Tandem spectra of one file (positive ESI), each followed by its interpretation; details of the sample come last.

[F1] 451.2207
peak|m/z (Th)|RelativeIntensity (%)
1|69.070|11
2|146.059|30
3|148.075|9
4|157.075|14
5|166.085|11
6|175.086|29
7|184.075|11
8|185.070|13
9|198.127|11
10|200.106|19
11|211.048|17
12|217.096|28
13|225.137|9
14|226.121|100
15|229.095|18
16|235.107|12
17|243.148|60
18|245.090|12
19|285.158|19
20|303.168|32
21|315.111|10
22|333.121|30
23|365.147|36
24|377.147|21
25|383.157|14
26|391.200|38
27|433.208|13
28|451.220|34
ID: C26H31N2O5+; most likely C26H30N2O5 as [M+H]+. No structure assigned. Class: Carboxylic acids and derivatives. Observed at 4.2 min.
Assigned peaks: 69.070 = C5H9+; 146.059 = C9H8NO+; 148.075 = C9H10NO+; 157.075 = C10H9N2+; 166.085 = C9H12NO2+; 175.086 = C10H11N2O+; 184.075 = C12H10NO+; 185.070 = C11H9N2O+; 198.127 = C14H16N+; 200.106 = C13H14NO+; 211.048 = C12H7N2O2+; 217.096 = C12H13N2O2+; 225.137 = C15H17N2+; 226.121 = C15H16NO+; 229.095 = C13H13N2O2+; 235.107 = C12H15N2O3+; 243.148 = C15H19N2O+; 245.090 = C13H13N2O3+; 285.158 = C17H21N2O2+; 303.168 = C17H23N2O3+; 333.121 = C20H17N2O3+; 365.147 = C21H21N2O4+; 377.147 = C22H21N2O4+; 383.157 = C21H23N2O5+; 391.200 = C24H27N2O3+; 451.220 = C26H31N2O5+ (precursor)

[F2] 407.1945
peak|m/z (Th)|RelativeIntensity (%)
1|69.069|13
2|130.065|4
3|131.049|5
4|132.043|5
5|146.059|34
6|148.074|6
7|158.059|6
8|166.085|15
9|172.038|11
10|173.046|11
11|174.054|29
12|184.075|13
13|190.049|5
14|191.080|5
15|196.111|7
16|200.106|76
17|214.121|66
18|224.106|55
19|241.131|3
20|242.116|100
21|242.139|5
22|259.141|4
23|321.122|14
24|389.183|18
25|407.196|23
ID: C24H27N2O4+; most likely C24H26N2O4 as [M+H]+. No structure assigned. Observed at 4.8 min.
Assigned peaks: 69.069 = C5H9+; 131.049 = C9H7O+; 132.043 = C8H6NO+; 146.059 = C9H8NO+; 148.074 = C9H10NO+; 158.059 = C10H8NO+; 166.085 = C9H12NO2+; 172.038 = C10H6NO2+; 173.046 = C10H7NO2+•; 174.054 = C10H8NO2+; 184.075 = C12H10NO+; 190.049 = C10H8NO3+; 191.080 = C10H11N2O2+; 196.111 = C14H14N+; 200.106 = C13H14NO+; 214.121 = C14H16NO+; 224.106 = C15H14NO+; 242.116 = C15H16NO2+; 321.122 = C19H17N2O3+; 389.183 = C24H25N2O3+; 407.196 = C24H27N2O4+ (precursor)

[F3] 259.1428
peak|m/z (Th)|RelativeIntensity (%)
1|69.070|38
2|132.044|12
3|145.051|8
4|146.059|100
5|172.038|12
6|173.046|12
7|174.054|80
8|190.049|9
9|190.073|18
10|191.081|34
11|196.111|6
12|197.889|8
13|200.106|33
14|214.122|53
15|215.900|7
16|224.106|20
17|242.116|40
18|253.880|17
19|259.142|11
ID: C15H19N2O2+; most likely C15H18N2O2 as [M+H]+. No structure assigned. Class: Indoles and derivatives. Observed at 2.0 min.
Assigned peaks: 69.070 = C5H9+; 132.044 = C8H6NO+; 146.059 = C9H8NO+; 172.038 = C10H6NO2+; 173.046 = C10H7NO2+•; 174.054 = C10H8NO2+; 190.073 = C10H10N2O2+•; 191.081 = C10H11N2O2+; 196.111 = C14H14N+; 200.106 = C13H14NO+; 214.122 = C14H16NO+; 224.106 = C15H14NO+; 242.116 = C15H16NO2+; 259.142 = C15H19N2O2+ (precursor)
Structure candidates for C15H18N2O2 [M+H]+, most likely first: 2-[3-(2-methylbut-3-en-2-yl)-2-oxo-1H-indol-3-yl]acetamide, C=CC(C)(C)C1(CC(N)=O)C(=O)Nc2ccccc21 (0.18); CC(C)=CCC1(CC(N)=O)C(=O)Nc2ccccc21 (in silico) (0.04); something else (0.78)

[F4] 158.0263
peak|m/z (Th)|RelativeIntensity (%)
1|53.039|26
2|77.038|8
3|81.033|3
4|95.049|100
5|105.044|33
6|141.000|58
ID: Putatively Benzenesulfonamide (C6H7NO2S, [M+H]+): N=S(=O)(O)c1ccccc1. Observed at 0.2 min.
Assigned peaks: 53.039 = C4H5+; 77.038 = C6H5+ phenyl; 81.033 = C5H5O+; 95.049 = C6H7O+; 141.000 = C6H5O2S+

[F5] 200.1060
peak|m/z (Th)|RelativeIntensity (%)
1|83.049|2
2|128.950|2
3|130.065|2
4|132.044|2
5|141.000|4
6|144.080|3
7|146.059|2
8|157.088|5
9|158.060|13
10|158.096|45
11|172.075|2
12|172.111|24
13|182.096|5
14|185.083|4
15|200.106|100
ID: The ion is C13H14NO+. Observed at 3.8 min.
Assigned peaks: 83.049 = C5H7O+; 132.044 = C8H6NO+; 144.080 = C10H10N+; 157.088 = C11H11N+•; 158.060 = C10H8NO+; 158.096 = C11H12N+; 172.075 = C11H10NO+; 172.111 = C12H14N+; 182.096 = C13H12N+; 200.106 = C13H14NO+ (precursor)
Structure candidates for C13H15NO2 [M+H-H2O]+, most likely first: 4-(1H-indol-3-yl)-3-methylbutanoic acid, CC(CC(=O)O)Cc1c[nH]c2ccccc12 (0.10); 3-hydroxy-3-(3-methylbut-2-enyl)-1H-indol-2-one, CC(C)=CCC1(O)C(=O)Nc2ccccc21 (0.03); something else (0.87)

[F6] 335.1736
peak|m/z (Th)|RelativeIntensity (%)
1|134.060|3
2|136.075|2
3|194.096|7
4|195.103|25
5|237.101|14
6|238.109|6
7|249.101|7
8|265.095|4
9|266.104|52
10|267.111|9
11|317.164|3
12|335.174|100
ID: C21H23N2O2+; most likely C21H22N2O2 as [M+H]+. No structure assigned. Observed at 3.2 min.
Assigned peaks: 134.060 = C8H8NO+; 136.075 = C8H10NO+; 194.096 = C14H12N+; 195.103 = C14H13N+•; 237.101 = C15H13N2O+; 238.109 = C15H14N2O+•; 249.101 = C16H13N2O+; 265.095 = C16H13N2O2+; 266.104 = C16H14N2O2+•; 267.111 = C16H15N2O2+; 317.164 = C21H21N2O+; 335.174 = C21H23N2O2+ (precursor)

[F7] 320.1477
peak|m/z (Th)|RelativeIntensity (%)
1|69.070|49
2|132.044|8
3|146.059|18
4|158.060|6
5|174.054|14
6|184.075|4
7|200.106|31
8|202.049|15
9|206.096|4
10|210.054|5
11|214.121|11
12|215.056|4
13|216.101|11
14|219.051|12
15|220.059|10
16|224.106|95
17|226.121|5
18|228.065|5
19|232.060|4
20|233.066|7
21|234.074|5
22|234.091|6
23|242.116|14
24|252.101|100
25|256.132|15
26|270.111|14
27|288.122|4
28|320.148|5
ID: C17H22NO5+; most likely C17H21NO5 as [M+H]+. No structure assigned. Observed at 3.5 min.
Assigned peaks: 69.070 = C5H9+; 132.044 = C8H6NO+; 146.059 = C9H8NO+; 158.060 = C10H8NO+; 174.054 = C10H8NO2+; 184.075 = C12H10NO+; 200.106 = C13H14NO+; 202.049 = C11H8NO3+; 206.096 = C15H12N+; 214.121 = C14H16NO+; 216.101 = C13H14NO2+; 219.051 = C11H9NO4+•; 220.059 = C11H10NO4+; 224.106 = C15H14NO+; 226.121 = C15H16NO+; 234.074 = C12H12NO4+; 234.091 = C16H12NO+; 242.116 = C15H16NO2+; 252.101 = C16H14NO2+; 256.132 = C16H18NO2+; 270.111 = C16H16NO3+; 288.122 = C16H18NO4+; 320.148 = C17H22NO5+ (precursor)

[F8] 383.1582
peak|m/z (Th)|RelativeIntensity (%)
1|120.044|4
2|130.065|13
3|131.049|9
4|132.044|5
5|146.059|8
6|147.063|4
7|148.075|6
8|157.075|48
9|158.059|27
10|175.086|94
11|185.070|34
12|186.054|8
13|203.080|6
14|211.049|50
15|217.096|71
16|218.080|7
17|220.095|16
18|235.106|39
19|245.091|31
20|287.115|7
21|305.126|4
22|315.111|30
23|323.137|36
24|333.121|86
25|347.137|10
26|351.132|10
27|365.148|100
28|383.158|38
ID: C21H23N2O5+; most likely C21H22N2O5 as [M+H]+. No structure assigned. Observed at 4.2 min.
Assigned peaks: 120.044 = C7H6NO+; 130.065 = C9H8N+; 131.049 = C9H7O+; 132.044 = C8H6NO+; 146.059 = C9H8NO+; 148.075 = C9H10NO+; 157.075 = C10H9N2+; 158.059 = C10H8NO+; 175.086 = C10H11N2O+; 185.070 = C11H9N2O+; 186.054 = C11H8NO2+; 203.080 = C11H11N2O2+; 211.049 = C12H7N2O2+; 217.096 = C12H13N2O2+; 218.080 = C12H12NO3+; 220.095 = C12H14NO3+; 235.106 = C12H15N2O3+; 245.091 = C13H13N2O3+; 315.111 = C20H15N2O2+; 323.137 = C19H19N2O3+; 333.121 = C20H17N2O3+; 347.137 = C21H19N2O3+; 351.132 = C20H19N2O4+; 365.148 = C21H21N2O4+; 383.158 = C21H23N2O5+ (precursor)

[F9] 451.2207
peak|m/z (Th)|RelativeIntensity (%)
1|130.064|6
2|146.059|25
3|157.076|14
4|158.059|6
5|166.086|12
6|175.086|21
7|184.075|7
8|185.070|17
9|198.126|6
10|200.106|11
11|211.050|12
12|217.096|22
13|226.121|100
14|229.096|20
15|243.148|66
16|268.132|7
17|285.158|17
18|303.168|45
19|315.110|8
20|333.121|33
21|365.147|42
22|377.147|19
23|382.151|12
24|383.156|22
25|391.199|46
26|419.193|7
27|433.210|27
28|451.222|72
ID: C26H31N2O5+; most likely C26H30N2O5 as [M+H]+. No structure assigned. Observed at 4.6 min.
Assigned peaks: 130.064 = C9H8N+; 146.059 = C9H8NO+; 157.076 = C10H9N2+; 158.059 = C10H8NO+; 166.086 = C9H12NO2+; 175.086 = C10H11N2O+; 184.075 = C12H10NO+; 185.070 = C11H9N2O+; 198.126 = C14H16N+; 200.106 = C13H14NO+; 211.050 = C12H7N2O2+; 217.096 = C12H13N2O2+; 226.121 = C15H16NO+; 229.096 = C13H13N2O2+; 243.148 = C15H19N2O+; 268.132 = C17H18NO2+; 285.158 = C17H21N2O2+; 303.168 = C17H23N2O3+; 333.121 = C20H17N2O3+; 365.147 = C21H21N2O4+; 377.147 = C22H21N2O4+; 382.151 = C21H22N2O5+•; 391.199 = C24H27N2O3+; 433.210 = C26H29N2O4+; 451.222 = C26H31N2O5+ (precursor)

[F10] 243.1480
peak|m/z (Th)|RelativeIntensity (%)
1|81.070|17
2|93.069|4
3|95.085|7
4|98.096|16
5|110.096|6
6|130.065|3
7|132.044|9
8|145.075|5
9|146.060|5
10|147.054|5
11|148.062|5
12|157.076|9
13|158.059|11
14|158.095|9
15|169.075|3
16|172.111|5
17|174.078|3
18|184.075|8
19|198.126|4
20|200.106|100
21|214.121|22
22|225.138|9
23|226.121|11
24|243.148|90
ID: C15H19N2O+; most likely C15H18N2O as [M+H]+. No structure assigned. Observed at 1.4 min.
Assigned peaks: 81.070 = C6H9+; 95.085 = C7H11+; 98.096 = C6H12N+; 110.096 = C7H12N+; 132.044 = C8H6NO+; 145.075 = C9H9N2+; 146.060 = C9H8NO+; 147.054 = C8H7N2O+; 157.076 = C10H9N2+; 158.059 = C10H8NO+; 158.095 = C11H12N+; 172.111 = C12H14N+; 184.075 = C12H10NO+; 198.126 = C14H16N+; 200.106 = C13H14NO+; 214.121 = C14H16NO+; 225.138 = C15H17N2+; 226.121 = C15H16NO+; 243.148 = C15H19N2O+ (precursor)

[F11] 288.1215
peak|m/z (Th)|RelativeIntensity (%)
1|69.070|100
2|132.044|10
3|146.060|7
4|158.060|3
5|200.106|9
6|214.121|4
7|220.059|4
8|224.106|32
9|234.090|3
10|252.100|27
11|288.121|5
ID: Ion formula probably C16H18NO4+. Observed at 4.2 min.
Assigned peaks: 69.070 = C5H9+; 132.044 = C8H6NO+; 146.060 = C9H8NO+; 200.106 = C13H14NO+; 220.059 = C11H10NO4+; 224.106 = C15H14NO+; 252.100 = C16H14NO2+; 288.121 = C16H18NO4+ (precursor)

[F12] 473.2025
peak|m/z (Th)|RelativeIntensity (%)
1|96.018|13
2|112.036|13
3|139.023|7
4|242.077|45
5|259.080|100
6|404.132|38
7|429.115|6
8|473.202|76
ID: C26H30N2NaO5+; most likely C26H30N2O5 as [M+Na]+. No structure assigned. This ion alone may not settle the call. Observed at 4.9 min.
Assigned peaks: 112.036 = C3H7NNaO2+; 242.077 = C12H13NNaO3+; 259.080 = C12H14NNaO4+•; 404.132 = C21H21N2NaO5+•; 473.202 = C26H30N2NaO5+ (precursor)

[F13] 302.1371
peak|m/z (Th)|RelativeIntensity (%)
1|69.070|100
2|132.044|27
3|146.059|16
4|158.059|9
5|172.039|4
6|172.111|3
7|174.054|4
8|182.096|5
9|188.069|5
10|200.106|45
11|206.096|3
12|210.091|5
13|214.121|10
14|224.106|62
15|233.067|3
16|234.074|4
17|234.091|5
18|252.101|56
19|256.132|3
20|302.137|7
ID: The ion is C17H20NO4+. Observed at 4.7 min.
Assigned peaks: 69.070 = C5H9+; 132.044 = C8H6NO+; 146.059 = C9H8NO+; 158.059 = C10H8NO+; 172.039 = C10H6NO2+; 182.096 = C13H12N+; 188.069 = C11H10NO2+; 200.106 = C13H14NO+; 210.091 = C14H12NO+; 214.121 = C14H16NO+; 224.106 = C15H14NO+; 234.074 = C12H12NO4+; 234.091 = C16H12NO+; 252.101 = C16H14NO2+; 302.137 = C17H20NO4+ (precursor)

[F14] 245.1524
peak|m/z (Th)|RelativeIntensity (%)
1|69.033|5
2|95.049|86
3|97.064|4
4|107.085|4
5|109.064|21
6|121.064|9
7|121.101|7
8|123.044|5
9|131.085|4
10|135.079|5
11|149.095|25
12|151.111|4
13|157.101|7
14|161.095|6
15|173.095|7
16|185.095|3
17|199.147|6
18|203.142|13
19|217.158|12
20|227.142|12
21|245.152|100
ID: The ion is C16H21O2+. Observed at 5.1 min.
Assigned peaks: 69.033 = C4H5O+; 95.049 = C6H7O+; 97.064 = C6H9O+; 107.085 = C8H11+; 109.064 = C7H9O+; 121.064 = C8H9O+; 121.101 = C9H13+; 123.044 = C7H7O2+; 131.085 = C10H11+; 135.079 = C9H11O+; 149.095 = C10H13O+; 151.111 = C10H15O+; 157.101 = C12H13+; 161.095 = C11H13O+; 173.095 = C12H13O+; 199.147 = C15H19+; 203.142 = C14H19O+; 217.158 = C15H21O+; 227.142 = C16H19O+; 245.152 = C16H21O2+ (precursor)

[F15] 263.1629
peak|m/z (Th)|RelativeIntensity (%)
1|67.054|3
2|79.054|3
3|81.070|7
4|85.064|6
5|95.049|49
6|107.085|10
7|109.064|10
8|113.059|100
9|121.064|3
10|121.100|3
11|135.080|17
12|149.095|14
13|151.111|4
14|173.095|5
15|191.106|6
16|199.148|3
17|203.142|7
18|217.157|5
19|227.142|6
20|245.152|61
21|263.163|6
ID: The ion is C16H23O3+. Observed at 5.1 min.
Assigned peaks: 81.070 = C6H9+; 85.064 = C5H9O+; 95.049 = C6H7O+; 107.085 = C8H11+; 109.064 = C7H9O+; 113.059 = C6H9O2+; 135.080 = C9H11O+; 149.095 = C10H13O+; 151.111 = C10H15O+; 173.095 = C12H13O+; 191.106 = C12H15O2+; 203.142 = C14H19O+; 217.157 = C15H21O+; 227.142 = C16H19O+; 245.152 = C16H21O2+; 263.163 = C16H23O3+ (precursor)

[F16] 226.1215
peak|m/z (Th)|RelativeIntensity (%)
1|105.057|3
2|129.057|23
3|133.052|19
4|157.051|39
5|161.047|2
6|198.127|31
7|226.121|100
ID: Ion formula probably C15H16NO+. Observed at 4.5 min.
Assigned peaks: 129.057 = C9H7N+•; 133.052 = C8H7NO+•; 157.051 = C10H7NO+•; 198.127 = C14H16N+; 226.121 = C15H16NO+ (precursor)

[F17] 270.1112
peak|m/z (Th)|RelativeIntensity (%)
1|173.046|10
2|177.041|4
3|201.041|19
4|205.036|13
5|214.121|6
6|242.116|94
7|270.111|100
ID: Ion formula probably C16H16NO3+. Observed at 4.1 min.
Assigned peaks: 173.046 = C10H7NO2+•; 201.041 = C11H7NO3+•; 214.121 = C14H16NO+; 242.116 = C15H16NO2+; 270.111 = C16H16NO3+ (precursor)

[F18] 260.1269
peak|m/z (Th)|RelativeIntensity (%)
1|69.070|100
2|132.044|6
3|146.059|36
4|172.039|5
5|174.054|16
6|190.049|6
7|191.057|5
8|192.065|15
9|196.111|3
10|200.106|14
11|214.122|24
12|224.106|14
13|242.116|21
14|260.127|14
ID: C15H18NO3+; most likely C15H17NO3 as [M+H]+. No structure assigned. Observed at 3.7 min.
Assigned peaks: 69.070 = C5H9+; 132.044 = C8H6NO+; 146.059 = C9H8NO+; 172.039 = C10H6NO2+; 174.054 = C10H8NO2+; 190.049 = C10H8NO3+; 192.065 = C10H10NO3+; 200.106 = C13H14NO+; 214.122 = C14H16NO+; 224.106 = C15H14NO+; 242.116 = C15H16NO2+; 260.127 = C15H18NO3+ (precursor)
Structure candidates for C15H17NO3 [M+H]+, most likely first: CC(C)=CCC1(CC(=O)O)C(=O)Nc2ccccc21 (in silico) (0.08); C=CC(C)(C)C1(CC(=O)O)C(=O)Nc2ccccc21 (in silico) (0.03); something else (0.89)

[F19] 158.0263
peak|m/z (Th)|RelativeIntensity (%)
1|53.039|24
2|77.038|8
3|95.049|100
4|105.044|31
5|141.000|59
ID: Putatively Benzenesulfonamide (C6H7NO2S, [M+H]+): N=S(=O)(O)c1ccccc1. Observed at 0.7 min.
Assigned peaks: 53.039 = C4H5+; 77.038 = C6H5+ phenyl; 95.049 = C6H7O+; 141.000 = C6H5O2S+

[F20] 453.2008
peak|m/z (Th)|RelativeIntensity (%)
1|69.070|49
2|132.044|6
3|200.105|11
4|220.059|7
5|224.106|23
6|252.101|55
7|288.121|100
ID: No annotation. Observed at 4.2 min.

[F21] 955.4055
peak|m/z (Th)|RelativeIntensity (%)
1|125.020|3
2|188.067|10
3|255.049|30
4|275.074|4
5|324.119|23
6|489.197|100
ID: No annotation. Observed at 4.7 min.

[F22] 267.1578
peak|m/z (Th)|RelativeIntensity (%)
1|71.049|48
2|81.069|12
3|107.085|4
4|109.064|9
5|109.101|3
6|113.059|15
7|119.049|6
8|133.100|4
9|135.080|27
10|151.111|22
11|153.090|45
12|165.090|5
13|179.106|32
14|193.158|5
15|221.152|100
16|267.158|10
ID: The ion is C15H23O4+. Observed at 5.0 min.
Assigned peaks: 71.049 = C4H7O+; 81.069 = C6H9+; 109.064 = C7H9O+; 113.059 = C6H9O2+; 119.049 = C8H7O+; 135.080 = C9H11O+; 151.111 = C10H15O+; 153.090 = C9H13O2+; 165.090 = C10H13O2+; 179.106 = C11H15O2+; 193.158 = C13H21O+; 221.152 = C14H21O2+; 267.158 = C15H23O4+ (precursor)

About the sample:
Sample origin: Aspergillus sp.
Mass spectrometer: LTQ Orbitrap XL
Study design: Aspergillus sp. MEXU 27854, a marine-facultative fungus from sandy intertidal soil, was studied for its secondary metabolites and biosynthetic gene clusters. Crude extract and isolated pure compounds were analysed by LC-MS/MS and molecular networking, together with genome mining.
Genome: JAGMTT000000000
Strain: MEXU 27854
Study: Acapulco Bay Aspergillus sp ACA9 for publication
Keywords: Marine Fungi, Dioxomorpholines, BGC
MassIVE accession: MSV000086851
